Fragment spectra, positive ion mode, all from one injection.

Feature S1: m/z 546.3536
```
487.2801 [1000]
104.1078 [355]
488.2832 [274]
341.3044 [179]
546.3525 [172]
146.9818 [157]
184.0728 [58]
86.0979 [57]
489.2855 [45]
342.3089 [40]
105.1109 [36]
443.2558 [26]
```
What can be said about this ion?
Lipid LPC 18:0 (C26H54NO7P, [M+Na]+), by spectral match. (lysophosphatidylcholine). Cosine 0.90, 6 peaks. Retention 7.0 min.
Annotated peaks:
m/z 546.3525 C26H54NNaO7P+ precursor
m/z 487.2801 C23H45NaO7P+
m/z 341.3044 C21H41O3+
m/z 146.9818 C2H5NaO4P+
m/z 104.1078 C5H14NO+

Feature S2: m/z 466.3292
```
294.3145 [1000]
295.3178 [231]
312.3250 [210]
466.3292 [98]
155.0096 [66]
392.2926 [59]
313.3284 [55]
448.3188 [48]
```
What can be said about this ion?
Likely formula C23H48NO6P ([M+H]+, ion C23H49NO6P+). Retention 7.2 min.
Chance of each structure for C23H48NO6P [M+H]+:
CCCCCCCCC=CCCCCCCCCNCCOP(=O)(O)OCC(O)CO (in silico): 9%
not listed: 91%
Annotated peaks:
m/z 466.3292 C23H49NO6P+ precursor
m/z 448.3188 C23H47NO5P+
m/z 392.2926 C20H43NO4P+
m/z 312.3250 C20H42NO+
m/z 294.3145 C20H40N+
m/z 155.0096 C3H8O5P+

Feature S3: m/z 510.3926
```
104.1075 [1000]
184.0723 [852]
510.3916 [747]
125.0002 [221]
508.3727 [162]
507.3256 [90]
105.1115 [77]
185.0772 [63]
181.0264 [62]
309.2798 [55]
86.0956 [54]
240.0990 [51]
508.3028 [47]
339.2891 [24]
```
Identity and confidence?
[M+H]+ of LPC O-18:0, C26H56NO6P; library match, given at the level the spectrum supports. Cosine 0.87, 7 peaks. Retention 7.2 min.
Annotated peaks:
m/z 510.3916 C26H57NO6P+ precursor
m/z 240.0990 C8H19NO5P+
m/z 181.0264 C5H10O5P+
m/z 125.0002 C2H6O4P+
m/z 104.1075 C5H14NO+

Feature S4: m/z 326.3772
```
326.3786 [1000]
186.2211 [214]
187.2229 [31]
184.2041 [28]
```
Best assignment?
Didecyl-dimethylammonium, CCCCCCCCCC[N+](C)(C)CCCCCCCCCC or a close isomer (C22H48N, [M]+). Retention 7.3 min.
Chance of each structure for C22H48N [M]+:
Didecyl-dimethylammonium, CCCCCCCCCC[N+](C)(C)CCCCCCCCCC: 96%
not listed: 4%
Annotated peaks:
m/z 326.3786 C22H48N+ precursor
m/z 186.2211 C12H28N+

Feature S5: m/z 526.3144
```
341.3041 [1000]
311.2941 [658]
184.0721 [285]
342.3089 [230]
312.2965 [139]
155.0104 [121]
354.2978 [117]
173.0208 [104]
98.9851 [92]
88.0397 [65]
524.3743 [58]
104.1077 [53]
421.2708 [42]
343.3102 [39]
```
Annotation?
The ion is C24H49NO9P+. Retention 7.4 min.
Annotated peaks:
m/z 421.2708 C21H42O6P+
m/z 341.3041 C21H41O3+
m/z 311.2941 C20H39O2+
m/z 173.0208 C3H10O6P+
m/z 155.0104 C3H8O5P+
m/z 104.1077 C5H14NO+
m/z 98.9851 H4O4P+
m/z 88.0397 C3H6NO2+

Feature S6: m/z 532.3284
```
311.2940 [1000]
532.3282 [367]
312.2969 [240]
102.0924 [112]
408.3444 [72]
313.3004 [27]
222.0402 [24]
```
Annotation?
Unassigned. Retention 7.5 min.

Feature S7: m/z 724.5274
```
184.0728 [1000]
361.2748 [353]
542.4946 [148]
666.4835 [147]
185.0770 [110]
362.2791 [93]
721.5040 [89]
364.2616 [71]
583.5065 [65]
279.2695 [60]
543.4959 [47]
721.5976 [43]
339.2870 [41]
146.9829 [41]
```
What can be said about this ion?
The ion is C41H75NO7P+. Class: Glycerophospholipids. Retention 7.8 min.
Annotated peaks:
m/z 666.4835 C38H69NO6P+
m/z 583.5065 C39H67O3+
m/z 542.4946 C36H64NO2+
m/z 364.2616 C18H39NO4P+
m/z 361.2748 C23H37O3+
m/z 279.2695 C19H35O+

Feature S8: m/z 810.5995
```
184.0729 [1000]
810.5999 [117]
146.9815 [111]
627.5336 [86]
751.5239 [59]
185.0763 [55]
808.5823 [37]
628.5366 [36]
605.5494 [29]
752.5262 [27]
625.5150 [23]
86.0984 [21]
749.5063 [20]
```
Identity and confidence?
The ion is C44H86NNaO8P+. Retention 8.0 min.
Annotated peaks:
m/z 810.5999 C44H86NNaO8P+ precursor
m/z 751.5239 C41H77NaO8P+
m/z 146.9815 C2H5NaO4P+

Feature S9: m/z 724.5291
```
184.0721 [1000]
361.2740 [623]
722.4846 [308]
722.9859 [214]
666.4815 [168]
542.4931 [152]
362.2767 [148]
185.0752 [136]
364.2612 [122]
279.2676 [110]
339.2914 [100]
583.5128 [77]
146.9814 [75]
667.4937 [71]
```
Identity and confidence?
The ion is C41H75NO7P+. Class: Glycerophospholipids. Retention 8.1 min.
Annotated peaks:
m/z 542.4931 C36H64NO2+
m/z 364.2612 C18H39NO4P+
m/z 361.2740 C23H37O3+
m/z 339.2914 C24H37N+•
m/z 279.2676 C19H35O+

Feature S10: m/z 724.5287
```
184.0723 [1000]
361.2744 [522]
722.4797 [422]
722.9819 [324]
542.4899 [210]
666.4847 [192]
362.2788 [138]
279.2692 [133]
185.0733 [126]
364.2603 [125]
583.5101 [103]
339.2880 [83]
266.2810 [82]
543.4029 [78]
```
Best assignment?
The ion is C41H75NO7P+. Class: Glycerophospholipids. Retention 8.1 min.
Annotated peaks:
m/z 666.4847 C38H69NO6P+
m/z 583.5101 C39H67O3+
m/z 364.2603 C18H39NO4P+
m/z 361.2744 C23H37O3+
m/z 339.2880 C21H39O3+
m/z 279.2692 C19H35O+

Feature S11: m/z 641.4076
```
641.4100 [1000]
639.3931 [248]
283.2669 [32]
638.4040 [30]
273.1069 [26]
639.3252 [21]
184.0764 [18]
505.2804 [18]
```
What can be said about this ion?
Unknown. Retention 8.4 min.

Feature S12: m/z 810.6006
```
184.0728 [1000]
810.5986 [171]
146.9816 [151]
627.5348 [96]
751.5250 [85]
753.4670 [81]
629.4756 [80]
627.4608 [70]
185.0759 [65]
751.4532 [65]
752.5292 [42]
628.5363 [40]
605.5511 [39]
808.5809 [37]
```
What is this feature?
The ion is C44H86NNaO8P+. Class: Glycerophospholipids. Retention 8.5 min.
Annotated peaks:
m/z 810.5986 C44H86NNaO8P+ precursor
m/z 751.5250 C41H77NaO8P+
m/z 146.9816 C2H5NaO4P+

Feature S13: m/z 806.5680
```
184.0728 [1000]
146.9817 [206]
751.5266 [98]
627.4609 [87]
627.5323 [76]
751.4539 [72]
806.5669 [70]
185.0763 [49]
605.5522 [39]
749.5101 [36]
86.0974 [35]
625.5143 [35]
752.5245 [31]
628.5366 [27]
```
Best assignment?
Likely formula C46H80NO8P ([M+H]+, ion C46H81NO8P+). Class: Glycerophospholipids. Retention 8.6 min.
Annotated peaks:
m/z 806.5669 C46H81NO8P+ precursor
m/z 751.5266 C43H76O8P+
m/z 627.5323 C41H71O4+

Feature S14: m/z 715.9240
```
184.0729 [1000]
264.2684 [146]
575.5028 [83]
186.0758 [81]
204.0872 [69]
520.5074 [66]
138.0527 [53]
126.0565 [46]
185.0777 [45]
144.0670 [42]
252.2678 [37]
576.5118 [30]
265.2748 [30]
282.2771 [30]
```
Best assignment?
Not annotated. Retention 8.7 min.

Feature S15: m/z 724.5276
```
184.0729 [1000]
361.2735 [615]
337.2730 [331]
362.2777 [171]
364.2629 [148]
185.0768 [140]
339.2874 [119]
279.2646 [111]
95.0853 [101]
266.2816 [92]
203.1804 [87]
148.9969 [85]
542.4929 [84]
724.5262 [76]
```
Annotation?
The ion is C41H75NO7P+. Retention 8.8 min.
Annotated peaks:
m/z 724.5262 C41H75NO7P+ precursor
m/z 542.4929 C36H64NO2+
m/z 364.2629 C25H34NO+
m/z 361.2735 C23H37O3+
m/z 337.2730 C21H37O3+
m/z 95.0853 C7H11+

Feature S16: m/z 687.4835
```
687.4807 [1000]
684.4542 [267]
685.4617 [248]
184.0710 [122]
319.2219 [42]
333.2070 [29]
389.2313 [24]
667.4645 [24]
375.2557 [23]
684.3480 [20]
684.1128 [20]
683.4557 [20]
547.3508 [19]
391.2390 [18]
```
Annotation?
Unknown. Retention 8.8 min.

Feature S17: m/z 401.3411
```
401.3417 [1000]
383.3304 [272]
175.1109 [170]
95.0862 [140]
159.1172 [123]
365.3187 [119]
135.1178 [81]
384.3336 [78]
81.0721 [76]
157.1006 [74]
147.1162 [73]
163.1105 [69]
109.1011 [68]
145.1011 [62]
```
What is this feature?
Likely formula C27H44O2 ([M+H]+, ion C27H45O2+). Class: Steroids and steroid derivatives. Retention 8.8 min.
Chance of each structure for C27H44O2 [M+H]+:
7-Oxocholesterol, CC(C)CCCC(C)C1CCC2C3C(=O)C=C4CC(O)CCC4(C)C3CCC12C: 30%
CC(C)CCCC(C)C1CCC2C3C(C=O)=C4CC(O)CCC4(C)C3CCC12C: 5%
alfacalcidol, C=C1C(=CC=C2CCCC3(C)C2CCC3C(C)CCCC(C)C)CC(O)CC1O: 5%
not listed: 60%
Annotated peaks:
m/z 401.3417 C27H45O2+ precursor
m/z 383.3304 C27H43O+
m/z 365.3187 C27H41+
m/z 175.1109 C12H15O+
m/z 159.1172 C12H15+
m/z 157.1006 C12H13+
m/z 147.1162 C11H15+
m/z 145.1011 C11H13+
m/z 135.1178 C10H15+
m/z 109.1011 C8H13+
m/z 95.0862 C7H11+

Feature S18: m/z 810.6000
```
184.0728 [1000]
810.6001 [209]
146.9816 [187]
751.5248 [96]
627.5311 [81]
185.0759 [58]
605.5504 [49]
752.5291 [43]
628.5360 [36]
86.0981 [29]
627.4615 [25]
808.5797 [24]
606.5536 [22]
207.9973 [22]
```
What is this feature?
The ion is C44H86NNaO8P+. Retention 8.9 min.
Annotated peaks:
m/z 810.6001 C44H86NNaO8P+ precursor
m/z 751.5248 C41H77NaO8P+
m/z 627.5311 C39H72NaO4+
m/z 146.9816 C2H5NaO4P+

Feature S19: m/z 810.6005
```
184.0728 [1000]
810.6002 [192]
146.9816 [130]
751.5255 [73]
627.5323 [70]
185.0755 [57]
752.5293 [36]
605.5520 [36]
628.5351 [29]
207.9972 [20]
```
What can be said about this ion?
The ion is C44H86NNaO8P+. Class: Glycerophospholipids. Retention 9.0 min.
Annotated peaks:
m/z 810.6002 C44H86NNaO8P+ precursor
m/z 751.5255 C41H77NaO8P+
m/z 146.9816 C2H5NaO4P+

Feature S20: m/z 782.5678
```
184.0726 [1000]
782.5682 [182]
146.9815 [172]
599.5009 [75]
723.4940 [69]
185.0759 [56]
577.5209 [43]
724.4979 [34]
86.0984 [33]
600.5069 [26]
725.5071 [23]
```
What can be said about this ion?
The ion is C42H82NNaO8P+. Retention 9.1 min.
Annotated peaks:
m/z 782.5682 C42H82NNaO8P+ precursor
m/z 723.4940 C39H73NaO8P+
m/z 577.5209 C37H69O4+
m/z 146.9815 C2H5NaO4P+

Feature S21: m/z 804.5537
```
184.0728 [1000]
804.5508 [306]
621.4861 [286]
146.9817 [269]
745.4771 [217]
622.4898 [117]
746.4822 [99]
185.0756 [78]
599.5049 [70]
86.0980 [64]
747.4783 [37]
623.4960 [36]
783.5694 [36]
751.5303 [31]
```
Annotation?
The ion is C44H80NNaO8P+. Class: Glycerophospholipids. Retention 9.1 min.
Annotated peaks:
m/z 804.5508 C44H80NNaO8P+ precursor
m/z 745.4771 C41H71NaO8P+
m/z 599.5049 C39H67O4+
m/z 146.9817 C2H5NaO4P+

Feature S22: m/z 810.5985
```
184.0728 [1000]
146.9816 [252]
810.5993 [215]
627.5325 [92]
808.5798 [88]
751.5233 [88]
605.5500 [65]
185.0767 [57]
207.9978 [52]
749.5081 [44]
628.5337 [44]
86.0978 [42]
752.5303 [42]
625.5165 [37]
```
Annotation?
The ion is C44H86NNaO8P+. Class: Glycerophospholipids. Retention 9.5 min.
Annotated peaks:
m/z 810.5993 C44H86NNaO8P+ precursor
m/z 751.5233 C41H77NaO8P+
m/z 207.9978 C3H8NNaO6P+
m/z 146.9816 C2H5NaO4P+

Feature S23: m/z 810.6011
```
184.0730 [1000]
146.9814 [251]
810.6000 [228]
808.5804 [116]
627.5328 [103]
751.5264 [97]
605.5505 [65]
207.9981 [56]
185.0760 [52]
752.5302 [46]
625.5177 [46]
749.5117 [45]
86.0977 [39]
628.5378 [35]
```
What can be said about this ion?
The ion is C44H86NNaO8P+. Class: Glycerophospholipids. Retention 9.5 min.
Annotated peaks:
m/z 810.6000 C44H86NNaO8P+ precursor
m/z 751.5264 C41H77NaO8P+
m/z 207.9981 C3H8NNaO6P+
m/z 146.9814 C2H5NaO4P+

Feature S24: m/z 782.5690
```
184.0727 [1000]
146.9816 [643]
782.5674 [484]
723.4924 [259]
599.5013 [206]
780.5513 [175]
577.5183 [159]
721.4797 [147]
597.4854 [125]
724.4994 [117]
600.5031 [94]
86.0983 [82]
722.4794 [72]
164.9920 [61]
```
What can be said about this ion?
The ion is C42H82NNaO8P+. Class: Glycerophospholipids. Retention 9.6 min.
Annotated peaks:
m/z 782.5674 C42H82NNaO8P+ precursor
m/z 723.4924 C39H73NaO8P+
m/z 164.9920 C2H7NaO5P+
m/z 146.9816 C2H5NaO4P+

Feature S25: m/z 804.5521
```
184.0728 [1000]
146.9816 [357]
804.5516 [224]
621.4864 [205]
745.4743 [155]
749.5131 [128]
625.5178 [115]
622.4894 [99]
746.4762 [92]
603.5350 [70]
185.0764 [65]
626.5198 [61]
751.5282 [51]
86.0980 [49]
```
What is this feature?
[M+H]+ of PC 38:7, C46H78NO8P. Retention 9.6 min.
Annotated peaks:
m/z 804.5516 C46H79NO8P+ precursor
m/z 751.5282 C43H76O8P+
m/z 749.5131 C43H74O8P+
m/z 746.4762 C42H69NO8P+
m/z 603.5350 C39H71O4+

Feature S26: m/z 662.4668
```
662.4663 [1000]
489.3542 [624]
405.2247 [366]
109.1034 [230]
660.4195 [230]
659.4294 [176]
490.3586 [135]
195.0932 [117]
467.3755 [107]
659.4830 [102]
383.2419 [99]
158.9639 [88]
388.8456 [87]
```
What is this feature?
No confident match or formula. Retention 9.9 min.

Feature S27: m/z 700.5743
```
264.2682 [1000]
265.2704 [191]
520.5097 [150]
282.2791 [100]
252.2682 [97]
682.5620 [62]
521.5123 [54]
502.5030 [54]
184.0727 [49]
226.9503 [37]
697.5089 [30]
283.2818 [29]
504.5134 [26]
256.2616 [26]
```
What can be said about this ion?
HexCer 18:1;O2/16:0, C40H77NO8, [M+H]+; hexosylceramide by its class-specific fragments. Retention 9.9 min.
Annotated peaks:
m/z 682.5620 C40H76NO7+
m/z 520.5097 C34H66NO2+
m/z 282.2791 C18H36NO+
m/z 264.2682 C18H34N+
m/z 252.2682 C17H34N+

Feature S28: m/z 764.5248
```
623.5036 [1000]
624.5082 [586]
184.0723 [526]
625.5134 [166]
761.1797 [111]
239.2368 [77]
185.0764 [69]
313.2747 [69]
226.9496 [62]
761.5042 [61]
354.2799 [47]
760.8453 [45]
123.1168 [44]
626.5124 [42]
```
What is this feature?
The ion is C43H75NO8P+. Class: Glycerophospholipids. Retention 10.2 min.
Annotated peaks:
m/z 623.5036 C41H67O4+
m/z 354.2799 C24H36NO+
m/z 313.2747 C19H37O3+
m/z 239.2368 C16H31O+
m/z 123.1168 C9H15+

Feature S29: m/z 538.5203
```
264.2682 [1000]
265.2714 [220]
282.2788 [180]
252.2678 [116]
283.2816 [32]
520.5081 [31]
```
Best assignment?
ceramide; Cer 18:1;O2/16:0; C34H67NO3; [M+H]+. Retention 10.8 min.
Annotated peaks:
m/z 282.2788 C18H36NO+
m/z 264.2682 C18H34N+
m/z 252.2678 C17H34N+

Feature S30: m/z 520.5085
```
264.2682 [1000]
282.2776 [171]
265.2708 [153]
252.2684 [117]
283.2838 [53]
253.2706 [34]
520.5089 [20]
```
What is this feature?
Head-group and chain ions give ceramide: Cer 18:1;O2/16:0, C34H67NO3, [M+H-H2O]+. Retention 10.8 min.
Annotated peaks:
m/z 520.5089 C34H66NO2+ precursor
m/z 264.2682 C18H34N+
m/z 252.2684 C17H34N+

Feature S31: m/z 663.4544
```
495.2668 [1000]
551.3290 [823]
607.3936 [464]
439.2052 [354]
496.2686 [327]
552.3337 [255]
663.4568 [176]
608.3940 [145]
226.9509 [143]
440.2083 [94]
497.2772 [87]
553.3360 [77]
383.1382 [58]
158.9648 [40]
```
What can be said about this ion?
[M+H]+, C42H63O4P, CC(C)(C)c1ccc(OP(=O)(Oc2ccc(C(C)(C)C)cc2C(C)(C)C)Oc2ccc(C(C)(C)C)cc2C(C)(C)C)c(C(C)(C)C)c1, Tris(2,4-di-tert-butylphenyl)phosphate [level 2]. Compound class: Organic acids and derivatives / Organic phosphoric acids and derivatives. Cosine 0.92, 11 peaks. Retention 11.3 min.
Annotated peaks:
m/z 663.4568 C42H64O4P+ precursor
m/z 607.3936 C38H56O4P+
m/z 551.3290 C34H48O4P+
m/z 495.2668 C30H40O4P+
m/z 439.2052 C26H32O4P+

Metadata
Organism or sample type: Mus musculus
Instrument: impact
Study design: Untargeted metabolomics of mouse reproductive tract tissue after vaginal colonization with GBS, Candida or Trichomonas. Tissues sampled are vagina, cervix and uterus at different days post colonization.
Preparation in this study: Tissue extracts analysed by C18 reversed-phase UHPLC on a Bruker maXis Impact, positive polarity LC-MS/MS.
Material: uterus
Treatment: Candida colonization
Method: C18 RP-UHPLC positive maXis Impact
MassIVE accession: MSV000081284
